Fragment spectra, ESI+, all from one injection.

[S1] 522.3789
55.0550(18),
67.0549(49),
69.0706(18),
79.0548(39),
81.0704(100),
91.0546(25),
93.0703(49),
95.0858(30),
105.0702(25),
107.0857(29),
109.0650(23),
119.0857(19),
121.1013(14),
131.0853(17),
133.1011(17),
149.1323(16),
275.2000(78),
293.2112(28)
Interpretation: Ion formula C30H52NO6+; adduct and structure open. (p = 0.99). CE 27.5.

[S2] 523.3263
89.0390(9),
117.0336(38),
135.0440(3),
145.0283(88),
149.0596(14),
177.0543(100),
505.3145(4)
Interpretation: Peaks explained: 177.0543 C10H9O3+, 145.0283 C9H5O2+, 117.0336 C8H5O+. Ion C29H47O8+, likely [M+H]+ of C29H46O8; structure open. (p = 0.97). CE 27.5.
Candidates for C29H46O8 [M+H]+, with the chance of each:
- COc1cc(C=CC(=O)OCCCCCCCCCCCCCCCC(=O)OC(CO)CO)ccc1O (16%)
- COc1cc(C=CC(=O)OCCCCCCCCCCCCCCCC(=O)OCC(O)CO)ccc1O (in silico) (15%)
- other (69%)

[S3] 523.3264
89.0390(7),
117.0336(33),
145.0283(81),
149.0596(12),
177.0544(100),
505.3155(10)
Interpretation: Ion formula C29H47O8+; adduct and structure open. (p = 0.99). CE 27.5.

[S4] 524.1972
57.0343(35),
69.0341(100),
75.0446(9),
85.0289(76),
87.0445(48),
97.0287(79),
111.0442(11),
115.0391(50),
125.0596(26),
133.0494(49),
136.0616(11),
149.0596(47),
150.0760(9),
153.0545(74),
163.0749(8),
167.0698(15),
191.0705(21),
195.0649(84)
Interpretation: Assigned ions: 195.0649 C10H11O4+, 97.0287 C5H5O2+, 69.0341 C4H5O+. Ion C21H34NO14+, likely [M+NH4]+ of C21H30O14; structure open. (p = 0.99). CE 27.5.

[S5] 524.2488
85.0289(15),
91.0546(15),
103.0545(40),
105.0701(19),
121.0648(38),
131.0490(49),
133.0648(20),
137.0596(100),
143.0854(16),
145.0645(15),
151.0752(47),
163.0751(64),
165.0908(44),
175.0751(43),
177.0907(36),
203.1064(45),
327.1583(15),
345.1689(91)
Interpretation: Ion C26H38NO10+, likely [M+NH4]+ of C26H34O10; structure open. (p = 0.99). CE 27.5.

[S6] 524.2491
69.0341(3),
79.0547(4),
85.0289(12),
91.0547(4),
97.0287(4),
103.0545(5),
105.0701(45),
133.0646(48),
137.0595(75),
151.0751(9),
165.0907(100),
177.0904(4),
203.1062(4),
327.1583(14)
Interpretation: Main product ions: 327.1583 C20H23O4+, 165.0907 C10H13O2+, 137.0595 C8H9O2+, 133.0646 C9H9O+, 105.0701 C8H9+, 85.0289 C4H5O2+. Ion C26H38NO10+, likely [M+NH4]+ of C26H34O10; structure open. (p = 0.99). CE 27.5.

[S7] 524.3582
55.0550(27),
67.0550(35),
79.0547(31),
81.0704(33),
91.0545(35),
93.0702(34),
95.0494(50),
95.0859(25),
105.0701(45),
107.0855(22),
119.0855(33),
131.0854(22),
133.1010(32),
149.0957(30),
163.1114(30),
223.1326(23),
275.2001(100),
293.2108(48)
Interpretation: Ion formula probably C29H50NO7+. (p = 0.78). CE 27.5.

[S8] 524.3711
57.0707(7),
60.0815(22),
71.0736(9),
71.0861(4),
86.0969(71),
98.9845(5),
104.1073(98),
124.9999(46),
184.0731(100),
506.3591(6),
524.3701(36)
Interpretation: Assigned ions: 184.0731 C5H15NO4P+, 124.9999 C2H6O4P+, 104.1073 C5H14NO+, 86.0969 C5H12N+. [M+H]+ of LPC 18:0, C26H54NO7P (rule-based lipid annotation). CE 27.5.

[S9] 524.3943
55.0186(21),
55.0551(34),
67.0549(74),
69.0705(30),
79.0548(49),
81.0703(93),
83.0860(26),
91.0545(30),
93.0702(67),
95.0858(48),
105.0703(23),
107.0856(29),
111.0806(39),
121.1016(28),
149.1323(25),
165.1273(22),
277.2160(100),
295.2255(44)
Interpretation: Level 4: C30H50O6 | [M+NH4]+. CE 27.5.

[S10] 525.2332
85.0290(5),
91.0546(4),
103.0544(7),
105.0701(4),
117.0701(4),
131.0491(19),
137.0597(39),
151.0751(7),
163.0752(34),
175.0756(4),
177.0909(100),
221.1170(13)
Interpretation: Ion formula C26H37O11+; adduct and structure open. (p = 1.00). CE 27.5.

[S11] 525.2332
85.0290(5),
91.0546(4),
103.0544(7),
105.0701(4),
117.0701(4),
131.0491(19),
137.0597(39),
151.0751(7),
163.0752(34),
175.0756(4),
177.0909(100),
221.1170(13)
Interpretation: Ion formula C26H37O11+; adduct and structure open. (p = 1.00). CE 27.5.

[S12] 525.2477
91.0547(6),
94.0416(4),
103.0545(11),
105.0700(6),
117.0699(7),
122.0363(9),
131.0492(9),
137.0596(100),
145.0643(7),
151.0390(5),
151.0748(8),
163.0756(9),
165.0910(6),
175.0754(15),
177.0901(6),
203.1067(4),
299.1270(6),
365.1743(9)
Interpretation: Ion formula C30H37O8+; adduct and structure open. (p = 0.98). CE 27.5.

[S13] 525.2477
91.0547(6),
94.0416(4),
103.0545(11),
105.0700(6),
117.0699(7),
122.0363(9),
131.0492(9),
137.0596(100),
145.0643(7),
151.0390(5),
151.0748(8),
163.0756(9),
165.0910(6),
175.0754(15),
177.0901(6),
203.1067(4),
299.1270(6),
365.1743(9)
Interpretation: Ion formula C30H37O8+; adduct and structure open. (p = 0.98). CE 27.5.

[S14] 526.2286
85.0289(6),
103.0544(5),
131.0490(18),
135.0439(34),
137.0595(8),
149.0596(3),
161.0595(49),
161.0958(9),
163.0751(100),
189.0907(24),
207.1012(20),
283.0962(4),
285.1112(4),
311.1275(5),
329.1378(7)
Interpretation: Ion C25H36NO11+, likely [M+NH4]+ of C25H32O11; structure open. (p = 0.99). CE 27.5.

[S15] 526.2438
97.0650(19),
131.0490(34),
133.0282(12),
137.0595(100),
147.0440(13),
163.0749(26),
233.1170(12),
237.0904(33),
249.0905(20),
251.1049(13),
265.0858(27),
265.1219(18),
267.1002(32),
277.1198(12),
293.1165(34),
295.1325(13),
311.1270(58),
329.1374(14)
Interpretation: Ion C29H36NO8+, likely [M+NH4]+ of C29H32O8; structure open. (p = 0.96). CE 27.5.

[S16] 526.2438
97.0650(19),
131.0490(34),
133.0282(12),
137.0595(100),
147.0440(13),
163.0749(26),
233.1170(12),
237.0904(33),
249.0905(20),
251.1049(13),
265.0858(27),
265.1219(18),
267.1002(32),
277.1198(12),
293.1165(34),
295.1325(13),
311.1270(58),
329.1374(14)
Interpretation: Fragments: 311.1270 C19H19O4+, 137.0595 C8H9O2+. Ion C29H36NO8+, likely [M+NH4]+ of C29H32O8; structure open. (p = 0.96). CE 27.5.

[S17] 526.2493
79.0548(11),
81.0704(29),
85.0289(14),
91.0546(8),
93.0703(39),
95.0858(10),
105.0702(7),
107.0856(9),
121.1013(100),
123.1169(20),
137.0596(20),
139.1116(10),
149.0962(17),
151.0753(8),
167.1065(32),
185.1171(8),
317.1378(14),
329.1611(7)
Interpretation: Peaks explained: 167.1065 C10H15O2+, 121.1013 C9H13+, 93.0703 C7H9+, 81.0704 C6H9+. Ion C22H40NO13+, likely [M+NH4]+ of C22H36O13; structure open. (p = 0.92). CE 27.5.
Candidates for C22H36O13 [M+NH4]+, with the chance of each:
- CC(=CCOC1OC(CO)C(O)C(O)C1O)CCC=C(C)C(=O)OC1OC(CO)C(O)C(O)C1O (19%)
- 6-O-Oleuropeoylsucrose, CC(C)(O)C1CC=C(C(=O)OCC2OC(OC3(CO)OC(CO)C(O)C3O)C(O)C(O)C2O)CC1 (3%)
- other (78%)

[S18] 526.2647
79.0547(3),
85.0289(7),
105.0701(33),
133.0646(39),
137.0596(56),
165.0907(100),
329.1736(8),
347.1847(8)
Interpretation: Main product ions: 165.0907 C10H13O2+, 137.0596 C8H9O2+, 133.0646 C9H9O+, 105.0701 C8H9+. Ion C26H40NO10+, likely [M+NH4]+ of C26H36O10; structure open. (p = 0.99). CE 27.5.

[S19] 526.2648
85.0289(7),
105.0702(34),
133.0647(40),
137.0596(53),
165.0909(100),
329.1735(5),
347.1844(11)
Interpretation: Assigned ions: 165.0909 C10H13O2+, 137.0596 C8H9O2+, 133.0647 C9H9O+, 105.0702 C8H9+. Ion C26H40NO10+, likely [M+NH4]+ of C26H36O10; structure open. (p = 0.99). CE 27.5.

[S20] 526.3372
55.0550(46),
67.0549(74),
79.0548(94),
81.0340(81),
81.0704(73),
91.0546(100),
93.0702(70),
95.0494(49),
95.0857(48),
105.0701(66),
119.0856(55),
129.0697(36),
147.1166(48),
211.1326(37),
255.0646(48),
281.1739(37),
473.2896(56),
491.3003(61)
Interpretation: Assigned ions: 91.0546 C7H7+, 81.0340 C5H5O+, 79.0548 C6H7+. Ion C28H48NO8+, likely [M+NH4]+ of C28H44O8; structure open. (p = 0.98). CE 27.5.

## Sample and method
Source given for the study: Cycas revoluta
Acquired on: Q Exactive
Title: Reference metabolome of Cycas revoluta, several tissues, redundant spectra removed
